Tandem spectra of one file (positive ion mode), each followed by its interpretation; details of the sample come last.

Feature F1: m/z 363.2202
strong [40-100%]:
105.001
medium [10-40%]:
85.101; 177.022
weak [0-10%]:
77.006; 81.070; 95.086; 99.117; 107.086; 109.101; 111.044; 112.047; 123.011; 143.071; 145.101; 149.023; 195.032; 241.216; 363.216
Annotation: Likely formula C18H34O5S ([M+H]+, ion C18H35O5S+). (p = 0.95). It comes off at 627 s.
Peak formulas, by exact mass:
  85.101: C6H13+
  99.117: C7H15+
  105.001: C3H5O2S+
  177.022: C6H9O4S+
  195.032: C6H11O5S+
Candidates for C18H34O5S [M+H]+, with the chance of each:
  CCCCCCCCCCCCOC(=O)CCS(=O)CCC(=O)O (in silico) (0.12)
  other (0.88)

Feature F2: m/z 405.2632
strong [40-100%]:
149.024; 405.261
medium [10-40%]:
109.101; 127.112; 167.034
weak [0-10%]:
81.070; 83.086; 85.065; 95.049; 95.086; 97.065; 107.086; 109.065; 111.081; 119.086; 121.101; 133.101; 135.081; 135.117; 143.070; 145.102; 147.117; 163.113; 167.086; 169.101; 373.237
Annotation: Likely formula C24H36O5 ([M+H]+, ion C24H37O5+). (p = 0.94). It comes off at 627 s.
Peak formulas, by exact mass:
  81.070: C6H9+
  95.086: C7H11+
  107.086: C8H11+
  109.101: C8H13+
  121.101: C9H13+
  127.112: C8H15O+
  133.101: C10H13+
  147.117: C11H15+
  149.024: C8H5O3+
  167.034: C8H7O4+
  167.086: C13H11+
  405.261: C24H37O5+ (precursor)
Candidates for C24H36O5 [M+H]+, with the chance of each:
  2-O-octanoyl 1-O-octyl benzene-1,2-dicarboxylate, CCCCCCCCOC(=O)c1ccccc1C(=O)OC(=O)CCCCCCC (0.07)
  CCCCC(CC)COC(=O)c1ccccc1C(=O)OCC(CC)CCC(C)=O (in silico) (0.05)
  CCCCCCCCOC(=O)c1ccccc1C(=O)OCCCCCCCC=O (in silico) (0.03)
  other (0.85)

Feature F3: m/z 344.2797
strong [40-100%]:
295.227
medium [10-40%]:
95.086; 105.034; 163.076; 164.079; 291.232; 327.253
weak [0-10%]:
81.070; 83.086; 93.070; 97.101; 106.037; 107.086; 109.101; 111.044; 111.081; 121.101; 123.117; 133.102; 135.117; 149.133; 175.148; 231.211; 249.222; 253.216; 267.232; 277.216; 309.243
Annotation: Composition C19H38NO4+; not identified further. (p = 1.00). It comes off at 628 s.
Peak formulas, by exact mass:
  81.070: C6H9+
  83.086: C6H11+
  93.070: C7H9+
  95.086: C7H11+
  105.034: C7H5O+
  107.086: C8H11+
  109.101: C8H13+
  111.081: C7H11O+
  121.101: C9H13+
  123.117: C9H15+
  133.102: C10H13+
  135.117: C10H15+
  163.076: C10H11O2+
  231.211: C17H27+
  249.222: C17H29O+ (loss of C2H9NO3)
  253.216: C16H29O2+ (loss of C3H9NO2)
  267.232: C17H31O2+ (loss of C2H7NO2)
  277.216: C18H29O2+ (loss of CH9NO2)
  291.232: C19H31O2+ (loss of 2 H2O + NH3)
  295.227: C18H31O3+ (loss of CH7NO)
  309.243: C19H33O3+ (loss of H2O + NH3)
  327.253: C19H35O4+ (loss of NH3)

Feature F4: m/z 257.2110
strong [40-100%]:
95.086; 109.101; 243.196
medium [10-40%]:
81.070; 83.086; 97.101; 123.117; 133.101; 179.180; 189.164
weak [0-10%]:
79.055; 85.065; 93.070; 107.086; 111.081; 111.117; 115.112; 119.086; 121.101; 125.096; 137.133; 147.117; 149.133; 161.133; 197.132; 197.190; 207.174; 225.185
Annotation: Likely formula C15H28O3 ([M+H]+, ion C15H29O3+). (p = 0.98). It comes off at 630 s.
Peak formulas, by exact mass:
  81.070: C6H9+
  83.086: C6H11+
  93.070: C7H9+
  95.086: C7H11+
  97.101: C7H13+
  107.086: C8H11+
  109.101: C8H13+
  111.081: C7H11O+
  111.117: C8H15+
  115.112: C7H15O+
  119.086: C9H11+
  121.101: C9H13+
  123.117: C9H15+
  125.096: C8H13O+
  133.101: C10H13+
  137.133: C10H17+
  179.180: C13H23+ (loss of C2H6O3)
  189.164: C14H21+ (loss of CH8O3)
  197.190: C13H25O+ (loss of C2H4O2)
  207.174: C14H23O+ (loss of CH6O2)
  225.185: C14H25O2+ (loss of CH4O)
  243.196: C14H27O3+ (loss of CH2)
Candidates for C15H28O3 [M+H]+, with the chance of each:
  methyl 12-oxotetradecanoate, CCC(=O)CCCCCCCCCCC(=O)OC (0.15)
  other (0.85)

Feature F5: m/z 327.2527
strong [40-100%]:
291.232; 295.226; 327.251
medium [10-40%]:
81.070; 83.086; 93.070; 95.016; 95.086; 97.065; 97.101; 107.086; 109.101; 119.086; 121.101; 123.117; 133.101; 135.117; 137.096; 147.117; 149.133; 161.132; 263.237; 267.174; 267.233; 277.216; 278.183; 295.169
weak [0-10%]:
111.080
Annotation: No annotation. It comes off at 630 s.

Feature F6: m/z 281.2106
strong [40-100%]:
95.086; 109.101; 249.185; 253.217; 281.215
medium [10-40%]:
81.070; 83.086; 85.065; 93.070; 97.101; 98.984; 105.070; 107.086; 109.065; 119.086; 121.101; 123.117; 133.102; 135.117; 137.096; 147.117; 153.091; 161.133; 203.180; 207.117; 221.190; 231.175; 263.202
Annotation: Not annotated. It comes off at 627 s.

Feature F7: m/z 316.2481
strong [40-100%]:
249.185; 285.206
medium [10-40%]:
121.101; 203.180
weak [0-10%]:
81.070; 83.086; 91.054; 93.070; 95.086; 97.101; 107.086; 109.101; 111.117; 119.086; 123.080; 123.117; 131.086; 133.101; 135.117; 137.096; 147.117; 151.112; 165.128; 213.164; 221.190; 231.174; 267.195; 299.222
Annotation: Composition C17H34NO4+; not identified further. (p = 1.00). It comes off at 629 s.
Peak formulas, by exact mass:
  81.070: C6H9+
  83.086: C6H11+
  93.070: C7H9+
  95.086: C7H11+
  97.101: C7H13+
  107.086: C8H11+
  119.086: C9H11+
  121.101: C9H13+
  133.101: C10H13+
  135.117: C10H15+
  147.117: C11H15+
  203.180: C15H23+
  213.164: C16H21+
  221.190: C15H25O+ (loss of C2H9NO3)
  231.174: C16H23O+ (loss of CH11NO3)
  249.185: C16H25O2+ (loss of CH9NO2)
  267.195: C16H27O3+ (loss of CH7NO)
  285.206: C16H29O4+ (loss of CH5N)

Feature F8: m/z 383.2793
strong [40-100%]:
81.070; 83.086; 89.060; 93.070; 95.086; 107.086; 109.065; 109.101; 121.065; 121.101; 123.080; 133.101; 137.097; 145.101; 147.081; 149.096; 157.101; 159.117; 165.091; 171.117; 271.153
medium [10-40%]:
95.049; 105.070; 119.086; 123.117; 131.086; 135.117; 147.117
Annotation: Likely formula C22H38O5 ([M+H]+, ion C22H39O5+). (p = 0.96). It comes off at 627 s.
Peak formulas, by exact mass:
  81.070: C6H9+
  83.086: C6H11+
  93.070: C7H9+
  95.049: C6H7O+
  95.086: C7H11+
  105.070: C8H9+
  107.086: C8H11+
  109.065: C7H9O+
  109.101: C8H13+
  119.086: C9H11+
  121.065: C8H9O+
  121.101: C9H13+
  123.080: C8H11O+
  123.117: C9H15+
  131.086: C10H11+
  133.101: C10H13+
  135.117: C10H15+
  137.097: C9H13O+
  145.101: C11H13+
  147.081: C10H11O+
  147.117: C11H15+
  149.096: C10H13O+
  157.101: C12H13+
  159.117: C12H15+
  165.091: C10H13O2+
  171.117: C13H15+

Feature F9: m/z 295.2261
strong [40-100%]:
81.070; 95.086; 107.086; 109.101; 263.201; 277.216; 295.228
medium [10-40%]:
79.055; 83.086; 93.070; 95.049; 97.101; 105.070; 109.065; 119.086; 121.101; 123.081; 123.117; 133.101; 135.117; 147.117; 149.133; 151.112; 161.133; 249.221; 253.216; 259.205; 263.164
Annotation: Composition C18H31O3+; not identified further. (p = 1.00). It comes off at 628 s.
Peak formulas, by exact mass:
  79.055: C6H7+
  81.070: C6H9+
  83.086: C6H11+
  93.070: C7H9+
  95.049: C6H7O+
  95.086: C7H11+
  97.101: C7H13+
  105.070: C8H9+
  107.086: C8H11+
  109.065: C7H9O+
  109.101: C8H13+
  119.086: C9H11+
  121.101: C9H13+
  123.081: C8H11O+
  123.117: C9H15+
  133.101: C10H13+
  135.117: C10H15+
  147.117: C11H15+
  149.133: C11H17+
  151.112: C10H15O+
  161.133: C12H17+
  249.221: C17H29O+ (loss of CH2O2)
  253.216: C16H29O2+ (loss of C2H2O)
  259.205: C18H27O+ (loss of 2 H2O)
  263.201: C17H27O2+ (loss of CH4O)
  277.216: C18H29O2+ (loss of H2O)
  295.228: C18H31O3+ (precursor)

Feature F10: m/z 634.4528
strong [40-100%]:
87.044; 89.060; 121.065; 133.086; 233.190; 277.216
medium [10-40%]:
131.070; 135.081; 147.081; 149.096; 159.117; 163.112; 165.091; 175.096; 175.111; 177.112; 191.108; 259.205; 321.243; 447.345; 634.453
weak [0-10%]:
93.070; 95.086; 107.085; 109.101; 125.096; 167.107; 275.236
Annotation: Likely formula C33H60O10 ([M+NH4]+, ion C33H64NO10+). (p = 0.98). It comes off at 630 s.
Peak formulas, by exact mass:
  87.044: C4H7O2+
  89.060: C4H9O2+
  93.070: C7H9+
  95.086: C7H11+
  107.085: C8H11+
  109.101: C8H13+
  121.065: C8H9O+
  125.096: C8H13O+
  131.070: C6H11O3+
  133.086: C6H13O3+
  135.081: C9H11O+
  147.081: C10H11O+
  149.096: C10H13O+
  159.117: C12H15+
  163.112: C11H15O+
  165.091: C10H13O2+
  167.107: C10H15O2+
  175.096: C8H15O4+
  175.111: C12H15O+
  177.112: C8H17O4+
  191.108: C12H15O2+
  233.190: C16H25O+
  259.205: C18H27O+
  277.216: C18H29O2+
  321.243: C20H33O3+
  634.453: C33H64NO10+ (precursor)
Candidates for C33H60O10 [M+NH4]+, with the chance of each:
  Nonoxynol-9, CCCCCCCCCc1ccc(OCCOCCOCCOCCOCCOCCOCCOCCOCCO)cc1 (0.14)
  COCCOCCOCCOCCOCCOCCOCCOCCOCCOc1ccc(C(C)(C)CC(C)(C)C)cc1 (in silico) (0.04)
  CCCCCCCCc1ccc(OCCOCCOCCOCCOCCOCCOCCOCCOCCOC)cc1 (0.04)
  other (0.78)

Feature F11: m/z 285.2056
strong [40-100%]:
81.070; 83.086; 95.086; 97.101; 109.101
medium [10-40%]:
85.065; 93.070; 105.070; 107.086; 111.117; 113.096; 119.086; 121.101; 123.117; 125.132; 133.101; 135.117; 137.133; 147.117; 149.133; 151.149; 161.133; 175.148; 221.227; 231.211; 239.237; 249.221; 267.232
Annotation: Composition C16H29O4+; not identified further. (p = 1.00). It comes off at 631 s.
Peak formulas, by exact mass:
  81.070: C6H9+
  83.086: C6H11+
  85.065: C5H9O+
  93.070: C7H9+
  95.086: C7H11+
  97.101: C7H13+
  105.070: C8H9+
  107.086: C8H11+
  109.101: C8H13+
  111.117: C8H15+
  113.096: C7H13O+
  119.086: C9H11+
  121.101: C9H13+
  123.117: C9H15+
  125.132: C9H17+
  133.101: C10H13+
  135.117: C10H15+
  137.133: C10H17+
  147.117: C11H15+
  149.133: C11H17+
  151.149: C11H19+
  175.148: C13H19+

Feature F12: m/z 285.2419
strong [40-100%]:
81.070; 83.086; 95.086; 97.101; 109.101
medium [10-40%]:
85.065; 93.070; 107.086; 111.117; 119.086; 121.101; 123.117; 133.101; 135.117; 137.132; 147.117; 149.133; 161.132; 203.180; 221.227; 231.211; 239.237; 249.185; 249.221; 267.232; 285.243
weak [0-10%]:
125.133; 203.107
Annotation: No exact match. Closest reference: 8-hydroxy-8-(3-octyloxiran-2-yl)octanoic acid, CCCCCCCCC1OC1C(O)CCCCCCC(=O)O ([M+H]+ 315.2530), shifted by -30.0106 (-CH2O). Likely C17H32O3, observed as [M+H]+. The formula is firmer than the structure. It comes off at 630 s.
Peak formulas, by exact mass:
  81.070: C6H9+
  83.086: C6H11+
  85.065: C5H9O+
  93.070: C7H9+
  95.086: C7H11+
  97.101: C7H13+
  107.086: C8H11+
  109.101: C8H13+
  111.117: C8H15+
  119.086: C9H11+
  121.101: C9H13+
  123.117: C9H15+
  125.133: C9H17+
  133.101: C10H13+
  135.117: C10H15+
  137.132: C10H17+
  147.117: C11H15+
  149.133: C11H17+
  221.227: C16H29+ (loss of CH2O2 + H2O)
  231.211: C17H27+ (loss of 3 H2O)
  249.221: C17H29O+ (loss of 2 H2O)
  285.243: C17H33O3+ (precursor)

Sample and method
Source given for the study: environmental samples
Acquired on: Q-Exactive
Preparation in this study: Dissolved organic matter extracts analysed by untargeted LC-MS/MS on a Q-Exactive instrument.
Run details: method: Q-Exactive LC-MS/MS; material: seawater dissolved organic matter extract
Dataset: DOM Scripps Pier - 02162016
Repository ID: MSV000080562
